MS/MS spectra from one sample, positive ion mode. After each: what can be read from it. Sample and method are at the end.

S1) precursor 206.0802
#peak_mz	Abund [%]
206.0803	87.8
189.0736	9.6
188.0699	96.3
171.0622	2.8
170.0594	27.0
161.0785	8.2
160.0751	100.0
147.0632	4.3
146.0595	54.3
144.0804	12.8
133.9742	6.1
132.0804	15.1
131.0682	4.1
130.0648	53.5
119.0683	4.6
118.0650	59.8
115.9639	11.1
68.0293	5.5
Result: [M+H]+, C11H11NO3, O=C(O)C(O)Cc1c[nH]c2ccccc12, Indolelactic acid [level 2]. (Organoheterocyclic compounds > Indoles and derivatives). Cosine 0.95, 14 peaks. It comes off at 9.4 min. Collision energy 30.
Fragment ions: 118.0650 = C8H8N+ (loss of C3H4O3); 130.0648 = C9H8N+ indolylmethyl (quinolinium); 132.0804 = C9H10N+ (loss of C2H2O3); 144.0804 = C10H10N+ (loss of CH2O3); 146.0595 = C9H8NO+ (loss of C2H4O2); 160.0751 = C10H10NO+ (loss of CH2O2); 170.0594 = C11H8NO+ (loss of 2 H2O); 188.0699 = C11H10NO2+ (loss of H2O); 206.0803 = precursor

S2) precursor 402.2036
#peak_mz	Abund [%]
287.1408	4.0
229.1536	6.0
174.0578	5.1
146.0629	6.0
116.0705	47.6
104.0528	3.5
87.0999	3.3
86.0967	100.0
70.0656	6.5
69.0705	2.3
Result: Ion C18H32N3O5S+, likely [M+H]+ of C18H31N3O5S; structure open. Class: Carboxylic acids and derivatives. Estimated probability 0.96. It comes off at 9.4 min. Collision energy 30.
Ranked candidates for C18H31N3O5S [M+H]+: CCC(C)C(NC(=O)C(CCSC)NC(C)=O)C(=O)N1CCCC1C(=O)O (in silico): 20%; CSCCC(NC(C)=O)C(=O)NC(CC(C)C)C(=O)N1CCCC1C(=O)O (in silico): 3%; none of these: 77%
Fragment ions: 70.0656 = C4H8N+; 86.0967 = C5H12N+; 116.0705 = C5H10NO2+; 146.0629 = C6H12NOS+; 174.0578 = C7H12NO2S+; 229.1536 = C11H21N2O3+

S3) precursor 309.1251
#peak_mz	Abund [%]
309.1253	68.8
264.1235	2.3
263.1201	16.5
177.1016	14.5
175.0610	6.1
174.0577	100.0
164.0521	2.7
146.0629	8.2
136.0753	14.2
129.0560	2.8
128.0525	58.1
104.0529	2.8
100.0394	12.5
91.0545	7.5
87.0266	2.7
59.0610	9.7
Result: Composition C15H21N2O3S+; not identified further. Class: Carboxylic acids and derivatives. Estimated probability 1.00. It comes off at 9.4 min. Collision energy 30.
Fragment ions: 59.0610 = C2H7N2+; 91.0545 = C7H7+; 100.0394 = C4H6NO2+; 128.0525 = C6H10NS+; 136.0753 = C8H10NO+; 146.0629 = C6H12NOS+; 174.0577 = C7H12NO2S+; 177.1016 = C10H13N2O+; 263.1201 = C14H19N2OS+ (loss of CH2O2); 309.1253 = precursor

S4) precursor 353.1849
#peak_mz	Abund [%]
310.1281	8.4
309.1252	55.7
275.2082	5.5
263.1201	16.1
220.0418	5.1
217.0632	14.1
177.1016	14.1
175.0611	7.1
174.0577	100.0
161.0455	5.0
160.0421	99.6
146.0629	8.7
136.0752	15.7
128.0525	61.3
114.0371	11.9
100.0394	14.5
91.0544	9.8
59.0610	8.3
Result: Composition C16H30N2NaO3S+; not identified further. Class: Carboxylic acids and derivatives. Another ion of the same compound would help confirm this. Estimated probability 0.94. It comes off at 9.4 min. Collision energy 30.
Fragment ions: 59.0610 = C2H7N2+; 91.0544 = C7H7+; 100.0394 = C4H6NO2+; 114.0371 = C5H8NS+; 128.0525 = C6H10NS+; 136.0752 = C8H10NO+; 146.0629 = C6H12NOS+; 160.0421 = C6H10NO2S+; 174.0577 = C7H12NO2S+; 177.1016 = C10H13N2O+; 217.0632 = C8H13N2O3S+; 275.2082 = C15H28N2NaO+ (loss of CH2O2S); 309.1252 = C13H22N2NaO3S+ (loss of C3H8)

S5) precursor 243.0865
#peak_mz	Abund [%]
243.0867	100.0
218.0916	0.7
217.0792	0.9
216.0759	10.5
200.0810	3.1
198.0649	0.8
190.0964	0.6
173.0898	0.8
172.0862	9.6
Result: [M+H]+, C12H10N4O2, Cc1cc2nc3[nH]c(=O)[nH]c(=O)c3nc2cc1C, lumichrome [level 2] Stereochemistry is not determined. (Pteridines and derivatives). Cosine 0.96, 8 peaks. It comes off at 9.4 min. Collision energy 30.
Fragment ions: 172.0862 = C10H10N3+ (loss of C2HNO2); 200.0810 = C11H10N3O+ (loss of HNCO); 216.0759 = C11H10N3O2+ (loss of HCN); 243.0867 = precursor

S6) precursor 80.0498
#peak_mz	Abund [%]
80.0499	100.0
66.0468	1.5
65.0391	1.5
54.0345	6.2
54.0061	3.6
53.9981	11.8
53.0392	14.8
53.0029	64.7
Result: Unknown. It comes off at 9.5 min. Collision energy 30.

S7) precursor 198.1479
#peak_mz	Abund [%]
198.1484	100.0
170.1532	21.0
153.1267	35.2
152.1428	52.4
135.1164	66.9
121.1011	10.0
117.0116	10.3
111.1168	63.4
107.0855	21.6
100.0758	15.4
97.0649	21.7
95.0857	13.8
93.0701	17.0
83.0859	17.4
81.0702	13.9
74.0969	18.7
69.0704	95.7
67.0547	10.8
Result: Composition C11H20NO2+; not identified further. Estimated probability 1.00. It comes off at 9.6 min. Collision energy 30.
Fragment ions: 67.0547 = C5H7+; 69.0704 = C5H9+; 74.0969 = C4H12N+; 81.0702 = C6H9+; 83.0859 = C6H11+; 93.0701 = C7H9+; 95.0857 = C7H11+; 97.0649 = C6H9O+; 100.0758 = C5H10NO+ (loss of C6H10O); 107.0855 = C8H11+ (loss of C3H9NO2); 111.1168 = C8H15+ (loss of C3H5NO2); 121.1011 = C9H13+ (loss of C2H7NO2); 135.1164 = C10H15+ (loss of CH5NO2); 152.1428 = C10H18N+ (loss of CH2O2); 153.1267 = C10H17O+ (loss of CH3NO); 170.1532 = C10H20NO+ (loss of CO); 198.1484 = precursor

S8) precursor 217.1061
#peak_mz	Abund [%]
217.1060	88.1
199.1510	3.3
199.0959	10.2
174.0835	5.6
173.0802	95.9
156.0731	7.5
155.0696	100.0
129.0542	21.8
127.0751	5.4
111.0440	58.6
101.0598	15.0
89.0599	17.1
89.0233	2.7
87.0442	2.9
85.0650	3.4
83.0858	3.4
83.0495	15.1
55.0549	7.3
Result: Composition C10H17O5+; not identified further. Estimated probability 0.99. It comes off at 9.6 min. Collision energy 30.
Fragment ions: 55.0549 = C4H7+; 83.0495 = C5H7O+; 89.0599 = C4H9O2+; 101.0598 = C5H9O2+; 111.0440 = C6H7O2+; 127.0751 = C7H11O2+ (loss of C3H6O3); 129.0542 = C6H9O3+ (loss of C4H8O2); 155.0696 = C8H11O3+ (loss of C2H6O2); 173.0802 = C8H13O4+ (loss of C2H4O); 199.0959 = C10H15O4+ (loss of H2O); 217.1060 = precursor

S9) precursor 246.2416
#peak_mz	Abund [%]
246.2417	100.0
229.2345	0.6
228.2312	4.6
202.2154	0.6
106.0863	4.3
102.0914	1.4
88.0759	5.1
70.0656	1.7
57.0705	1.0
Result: Composition C14H32NO2+; not identified further. Estimated probability 1.00. It comes off at 9.6 min. Collision energy 30.
Fragment ions: 57.0705 = C4H9+; 228.2312 = C14H30NO+ (loss of H2O); 246.2417 = precursor

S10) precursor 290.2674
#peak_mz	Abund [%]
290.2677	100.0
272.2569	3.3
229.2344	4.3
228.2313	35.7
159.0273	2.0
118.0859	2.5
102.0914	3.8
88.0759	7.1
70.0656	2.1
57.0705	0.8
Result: Ion C16H36NO3+, likely [M+H]+ of C16H35NO3; structure open. Estimated probability 0.79. It comes off at 9.7 min. Collision energy 30.
Ranked candidates for C16H35NO3 [M+H]+: N,N-bis(2-hydroxyethyl)dodecan-1-amine oxide, CCCCCCCCCCCC[N+]([O-])(CCO)CCO: 23%; 2-[decyl-[2-(2-hydroxyethoxy)ethyl]amino]ethanol, CCCCCCCCCCN(CCO)CCOCCO: 21%; 1-[bis(2-hydroxyethyl)amino]dodecan-2-ol, CCCCCCCCCCC(O)CN(CCO)CCO: 5%; none of these: 51%
Fragment ions: 70.0656 = C4H8N+; 88.0759 = C4H10NO+; 102.0914 = C5H12NO+; 118.0859 = C5H12NO2+; 228.2313 = C14H30NO+ (loss of C2H6O2); 290.2677 = precursor

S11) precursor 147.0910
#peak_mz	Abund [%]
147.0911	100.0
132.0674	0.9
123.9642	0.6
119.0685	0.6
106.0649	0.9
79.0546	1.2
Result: Composition C9H11N2+; not identified further. Estimated probability 1.00. It comes off at 9.7 min. Collision energy 30.
Fragment ions: 79.0546 = C6H7+ (loss of C3H4N2); 106.0649 = C7H8N+ (loss of C2H3N); 132.0674 = C8H8N2+•; 147.0911 = precursor

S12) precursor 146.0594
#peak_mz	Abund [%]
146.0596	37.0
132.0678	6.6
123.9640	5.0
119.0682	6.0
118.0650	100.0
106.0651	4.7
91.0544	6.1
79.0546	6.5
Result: Composition C9H8NO+; not identified further. Estimated probability 1.00. It comes off at 9.7 min. Collision energy 30.
Fragment ions: 79.0546 = C6H7+ (loss of C3HNO); 91.0544 = C7H7+ (loss of C2HNO); 118.0650 = C8H8N+ (loss of CO); 146.0596 = precursor

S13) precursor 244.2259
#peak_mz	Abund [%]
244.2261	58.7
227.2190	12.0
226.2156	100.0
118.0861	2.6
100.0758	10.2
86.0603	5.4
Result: Ion C14H30NO2+, likely [M+H]+ of C14H29NO2; structure open. Estimated probability 0.95. It comes off at 9.8 min. Collision energy 30.
Fragment ions: 86.0603 = C4H8NO+; 100.0758 = C5H10NO+; 226.2156 = C14H28NO+ (loss of H2O); 244.2261 = precursor

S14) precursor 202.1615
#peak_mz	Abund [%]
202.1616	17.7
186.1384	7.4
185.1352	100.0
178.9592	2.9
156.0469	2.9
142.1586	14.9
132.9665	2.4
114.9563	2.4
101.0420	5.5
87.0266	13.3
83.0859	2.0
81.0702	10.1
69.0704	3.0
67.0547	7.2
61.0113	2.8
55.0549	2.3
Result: Ion C11H24NS+, likely [M+H]+ of C11H23NS; structure open. Estimated probability 0.91. It comes off at 9.8 min. Collision energy 30.
Ranked candidates for C11H23NS [M+H]+: 2-octyl-1,3-thiazolidine, CCCCCCCCC1NCCS1: 25%; none of these: 75%
Fragment ions: 67.0547 = C5H7+; 81.0702 = C6H9+; 87.0266 = C4H7S+; 101.0420 = C5H9S+; 142.1586 = C9H20N+ (loss of C2H4S); 185.1352 = C11H21S+ (loss of NH3); 202.1616 = precursor

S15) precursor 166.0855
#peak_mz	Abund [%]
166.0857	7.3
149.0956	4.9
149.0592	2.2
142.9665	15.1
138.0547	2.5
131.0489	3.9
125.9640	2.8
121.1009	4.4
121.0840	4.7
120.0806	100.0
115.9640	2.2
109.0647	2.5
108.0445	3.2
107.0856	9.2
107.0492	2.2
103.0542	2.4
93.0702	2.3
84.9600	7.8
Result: Composition C9H12NO2+; not identified further. Class: Carboxylic acids and derivatives. Estimated probability 1.00. It comes off at 9.9 min. Collision energy 30.
Fragment ions: 107.0856 = C8H11+ (loss of CHNO2); 120.0806 = C8H10N+ (loss of CH2O2); 166.0857 = precursor

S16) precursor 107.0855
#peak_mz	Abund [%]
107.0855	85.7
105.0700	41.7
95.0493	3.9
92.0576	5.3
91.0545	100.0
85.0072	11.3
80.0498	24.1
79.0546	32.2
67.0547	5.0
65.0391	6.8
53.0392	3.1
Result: Composition C8H11+; not identified further. Estimated probability 1.00. It comes off at 9.9 min. Collision energy 30.
Ranked candidates for C8H12O [M+H-H2O]+: 2,5-dimethylcyclohexa-2,4-dien-1-ol, CC1=CC=C(C)C(O)C1: 7%; 1,5-dimethylcyclohexa-2,4-dien-1-ol, CC1=CC=CC(C)(O)C1: 6%; 1,4-dimethylcyclohexa-2,4-dien-1-ol, CC1=CCC(C)(O)C=C1: 5%; none of these: 82%
Fragment ions: 65.0391 = C5H5+ (loss of C3H6); 67.0547 = C5H7+ (loss of C3H4); 79.0546 = C6H7+ (loss of C2H4); 91.0545 = C7H7+ (loss of CH4); 107.0855 = precursor

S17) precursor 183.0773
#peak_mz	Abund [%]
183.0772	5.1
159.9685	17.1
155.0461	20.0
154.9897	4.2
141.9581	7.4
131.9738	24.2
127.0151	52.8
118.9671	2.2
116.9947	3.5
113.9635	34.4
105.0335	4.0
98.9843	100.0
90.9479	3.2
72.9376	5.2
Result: Triethyl phosphate, CCOP(=O)(OCC)OCC; C6H15O4P, [M+H]+. No standard was run. Class: Organic phosphoric acids and derivatives. Estimated probability 0.97. It comes off at 9.9 min. Collision energy 30.
Ranked candidates for C6H15O4P [M+H]+: Triethyl phosphate, CCOP(=O)(OCC)OCC: 97%; none of these: 3%
Fragment ions: 98.9843 = H4O4P+ (loss of C6H12); 127.0151 = C2H8O4P+ (loss of C4H8); 155.0461 = C4H12O4P+ (loss of C2H4); 183.0772 = precursor

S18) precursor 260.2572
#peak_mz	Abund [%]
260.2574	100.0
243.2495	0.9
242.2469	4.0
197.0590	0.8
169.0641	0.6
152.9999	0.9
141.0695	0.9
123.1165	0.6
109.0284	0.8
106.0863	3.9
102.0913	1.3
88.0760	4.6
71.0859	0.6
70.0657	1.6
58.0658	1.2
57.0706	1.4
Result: Composition C15H34NO2+; not identified further. Class: Fatty Acyls. Estimated probability 1.00. It comes off at 10.0 min. Collision energy 30.
Fragment ions: 57.0706 = C4H9+; 71.0859 = C5H11+; 123.1165 = C9H15+; 242.2469 = C15H32NO+ (loss of H2O); 260.2574 = precursor

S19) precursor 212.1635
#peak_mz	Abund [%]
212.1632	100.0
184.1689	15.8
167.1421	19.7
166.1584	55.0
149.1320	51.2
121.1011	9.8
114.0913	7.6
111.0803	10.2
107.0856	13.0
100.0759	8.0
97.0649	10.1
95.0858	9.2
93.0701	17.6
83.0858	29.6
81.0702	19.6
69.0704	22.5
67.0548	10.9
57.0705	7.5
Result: Level 3: related to the [M+H-H2O]+ ion of Dodecanedioic acid, O=C(O)CCCCCCCCCCC(=O)O, with +HN -O (-0.9840 Da). (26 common, 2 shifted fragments) That gives C12H22NO2+. Treat the relationship as a lead only. It comes off at 10.0 min. Collision energy 30.
Fragment ions: 57.0705 = C4H9+; 67.0548 = C5H7+; 69.0704 = C5H9+; 81.0702 = C6H9+; 83.0858 = C6H11+; 93.0701 = C7H9+; 95.0858 = C7H11+; 97.0649 = C6H9O+; 107.0856 = C8H11+; 111.0803 = C7H11O+; 114.0913 = C6H12NO+ (loss of C6H10O); 121.1011 = C9H13+ (loss of C3H9NO2); 149.1320 = C11H17+ (loss of CH5NO2); 166.1584 = C11H20N+ (loss of CH2O2); 167.1421 = C11H19O+ (loss of CH3NO); 212.1632 = precursor

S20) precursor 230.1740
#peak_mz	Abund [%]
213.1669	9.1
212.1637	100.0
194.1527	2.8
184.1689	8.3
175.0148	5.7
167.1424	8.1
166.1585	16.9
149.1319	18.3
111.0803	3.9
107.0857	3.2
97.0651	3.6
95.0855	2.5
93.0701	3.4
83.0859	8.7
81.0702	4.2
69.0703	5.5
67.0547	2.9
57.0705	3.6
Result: Ion C12H24NO3+, likely [M+H]+ of C12H23NO3; structure open. Class: Fatty Acyls. Estimated probability 0.97. It comes off at 10.0 min. Collision energy 30.
Ranked candidates for C12H23NO3 [M+H]+: 12-amino-12-oxododecanoic acid, NC(=O)CCCCCCCCCCC(=O)O (in silico): 21%; none of these: 79%
Fragment ions: 69.0703 = C5H9+; 81.0702 = C6H9+; 83.0859 = C6H11+; 149.1319 = C11H17+ (loss of CH7NO3); 166.1585 = C11H20N+ (loss of CH2O2 + H2O); 167.1424 = C11H19O+ (loss of CH5NO2); 184.1689 = C11H22NO+ (loss of CH2O2); 212.1637 = C12H22NO2+ (loss of H2O)

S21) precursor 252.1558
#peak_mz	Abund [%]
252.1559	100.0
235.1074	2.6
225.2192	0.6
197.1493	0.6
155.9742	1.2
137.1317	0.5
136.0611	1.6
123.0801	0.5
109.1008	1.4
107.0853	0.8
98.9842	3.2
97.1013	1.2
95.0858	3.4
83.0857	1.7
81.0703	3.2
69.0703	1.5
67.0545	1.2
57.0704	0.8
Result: Ion C12H23NNaO3+, likely [M+Na]+ of C12H23NO3; structure open. Class: Fatty Acyls. Another ion of the same compound would help confirm this. Estimated probability 0.92. It comes off at 10.0 min. Collision energy 30.
Fragment ions: 57.0704 = C4H9+; 67.0545 = C5H7+; 69.0703 = C5H9+; 81.0703 = C6H9+; 83.0857 = C6H11+; 95.0858 = C7H11+; 97.1013 = C7H13+; 107.0853 = C8H11+; 109.1008 = C8H13+; 123.0801 = C8H11O+; 137.1317 = C10H17+; 252.1559 = precursor

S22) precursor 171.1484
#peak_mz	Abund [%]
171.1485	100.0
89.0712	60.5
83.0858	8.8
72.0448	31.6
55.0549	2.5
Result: Ion C9H19N2O+, likely [M+H]+ of C9H18N2O; structure open. Estimated probability 0.91. It comes off at 10.1 min. Collision energy 30.
Ranked candidates for C9H18N2O [M+H]+: 3-Cyclohexyl-1,1-dimethylurea, CN(C)C(=O)NC1CCCCC1: 28%; none of these: 72%
Fragment ions: 55.0549 = C4H7+; 72.0448 = C3H6NO+ (loss of C6H13N); 83.0858 = C6H11+ (loss of C3H8N2O); 89.0712 = C3H9N2O+ (loss of C6H10); 171.1485 = precursor

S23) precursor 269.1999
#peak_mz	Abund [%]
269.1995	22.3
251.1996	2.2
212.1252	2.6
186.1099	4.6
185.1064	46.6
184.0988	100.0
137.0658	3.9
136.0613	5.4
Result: 6PPD, CC(C)CC(C)Nc1ccc(Nc2ccccc2)cc1; C18H24N2, [M+H]+. No standard was run. Class: Organonitrogen compounds. Estimated probability 0.97. It comes off at 10.1 min. Collision energy 30.
Ranked candidates for C18H24N2 [M+H]+: 6PPD, CC(C)CC(C)Nc1ccc(Nc2ccccc2)cc1: 97%; none of these: 3%
Fragment ions: 184.0988 = C12H12N2+•; 185.1064 = C12H13N2+ (loss of C6H12); 269.1995 = precursor

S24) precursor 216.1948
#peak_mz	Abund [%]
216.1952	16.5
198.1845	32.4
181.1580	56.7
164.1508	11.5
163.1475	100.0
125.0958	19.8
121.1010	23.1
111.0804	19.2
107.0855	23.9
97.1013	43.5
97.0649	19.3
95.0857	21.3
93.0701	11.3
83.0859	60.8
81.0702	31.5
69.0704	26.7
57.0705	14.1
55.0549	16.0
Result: Composition C12H26NO2+; not identified further. Class: Fatty Acyls. Estimated probability 1.00. It comes off at 10.1 min. Collision energy 30.
Fragment ions: 55.0549 = C4H7+; 57.0705 = C4H9+; 69.0704 = C5H9+; 81.0702 = C6H9+; 83.0859 = C6H11+; 93.0701 = C7H9+; 95.0857 = C7H11+; 97.0649 = C6H9O+; 97.1013 = C7H13+; 107.0855 = C8H11+; 111.0804 = C7H11O+; 121.1010 = C9H13+ (loss of C3H13NO2); 163.1475 = C12H19+ (loss of 2 H2O + NH3); 181.1580 = C12H21O+ (loss of H2O + NH3); 198.1845 = C12H24NO+ (loss of H2O); 216.1952 = precursor

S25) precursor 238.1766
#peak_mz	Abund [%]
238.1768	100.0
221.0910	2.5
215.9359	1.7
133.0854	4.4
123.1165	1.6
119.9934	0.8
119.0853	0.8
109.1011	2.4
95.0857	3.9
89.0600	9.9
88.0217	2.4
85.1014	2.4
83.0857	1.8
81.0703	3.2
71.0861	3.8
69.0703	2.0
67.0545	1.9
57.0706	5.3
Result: Composition C12H25NNaO2+; not identified further. Another ion of the same compound would help confirm this. Estimated probability 0.98. It comes off at 10.1 min. Collision energy 30.
Fragment ions: 57.0706 = C4H9+; 67.0545 = C5H7+; 69.0703 = C5H9+; 71.0861 = C5H11+; 81.0703 = C6H9+; 83.0857 = C6H11+; 85.1014 = C6H13+; 95.0857 = C7H11+; 109.1011 = C8H13+; 119.0853 = C9H11+; 123.1165 = C9H15+; 238.1768 = precursor

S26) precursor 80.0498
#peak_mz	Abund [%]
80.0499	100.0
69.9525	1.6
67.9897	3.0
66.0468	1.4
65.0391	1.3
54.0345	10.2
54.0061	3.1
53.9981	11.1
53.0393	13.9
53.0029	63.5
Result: No annotation. It comes off at 10.1 min. Collision energy 30.

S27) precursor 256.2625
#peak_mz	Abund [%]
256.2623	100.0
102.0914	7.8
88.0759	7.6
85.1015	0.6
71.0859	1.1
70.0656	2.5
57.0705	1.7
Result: Tentative: 4-Dodecylmorpholine (C16H33NO, [M+H]+), CCCCCCCCCCCCN1CCOCC1, or a close isomer. The spectrum does not place double bonds or branches. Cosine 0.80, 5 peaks. It comes off at 10.2 min. Collision energy 30.
Fragment ions: 57.0705 = C4H9+; 70.0656 = C4H8N+; 71.0859 = C5H11+; 88.0759 = C4H10NO+; 102.0914 = C5H12NO+; 256.2623 = precursor

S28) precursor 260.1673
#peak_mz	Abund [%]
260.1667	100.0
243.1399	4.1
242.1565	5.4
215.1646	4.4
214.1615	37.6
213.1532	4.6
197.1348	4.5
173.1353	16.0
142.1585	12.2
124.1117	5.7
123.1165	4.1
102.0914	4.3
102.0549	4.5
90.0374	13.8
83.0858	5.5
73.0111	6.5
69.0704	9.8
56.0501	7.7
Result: Composition C13H26NO2S+; not identified further. Class: Carboxylic acids and derivatives. Estimated probability 0.99. It comes off at 10.2 min. Collision energy 30.
Fragment ions: 56.0501 = C3H6N+; 69.0704 = C5H9+; 73.0111 = C3H5S+; 83.0858 = C6H11+; 90.0374 = C3H8NS+; 102.0549 = C4H8NO2+; 102.0914 = C5H12NO+; 123.1165 = C9H15+; 124.1117 = C8H14N+; 142.1585 = C9H20N+; 173.1353 = C10H21S+ (loss of C3H5NO2); 197.1348 = C12H21S+ (loss of CH5NO2); 214.1615 = C12H24NS+ (loss of CH2O2); 242.1565 = C13H24NOS+ (loss of H2O); 260.1667 = precursor

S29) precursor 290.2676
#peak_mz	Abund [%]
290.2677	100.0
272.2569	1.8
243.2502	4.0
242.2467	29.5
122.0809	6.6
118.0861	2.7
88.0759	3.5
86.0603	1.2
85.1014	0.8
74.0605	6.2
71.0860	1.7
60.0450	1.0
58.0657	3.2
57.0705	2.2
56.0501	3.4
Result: Ion C16H36NO3+, likely [M+H]+ of C16H35NO3; structure open. Class: Organonitrogen compounds. Estimated probability 0.90. It comes off at 10.3 min. Collision energy 30.
Ranked candidates for C16H35NO3 [M+H]+: N,N-bis(2-hydroxyethyl)dodecan-1-amine oxide, CCCCCCCCCCCC[N+]([O-])(CCO)CCO: 49%; none of these: 51%
Fragment ions: 56.0501 = C3H6N+; 57.0705 = C4H9+; 58.0657 = C3H8N+; 71.0860 = C5H11+; 74.0605 = C3H8NO+; 86.0603 = C4H8NO+; 88.0759 = C4H10NO+; 118.0861 = C5H12NO2+; 122.0809 = C4H12NO3+; 242.2467 = C15H32NO+ (loss of CH4O2); 290.2677 = precursor

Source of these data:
Organism or sample type: Homo sapiens
Sample metadata: material: colorectal cancer cells; method: positive mode, HSS T3 reversed phase; treatment: nicotinamide 10 mM for 6 h, then pyruvate deprivation; strain: RKO; time: 72 h pyruvate deprivation; sample source: cell
Project: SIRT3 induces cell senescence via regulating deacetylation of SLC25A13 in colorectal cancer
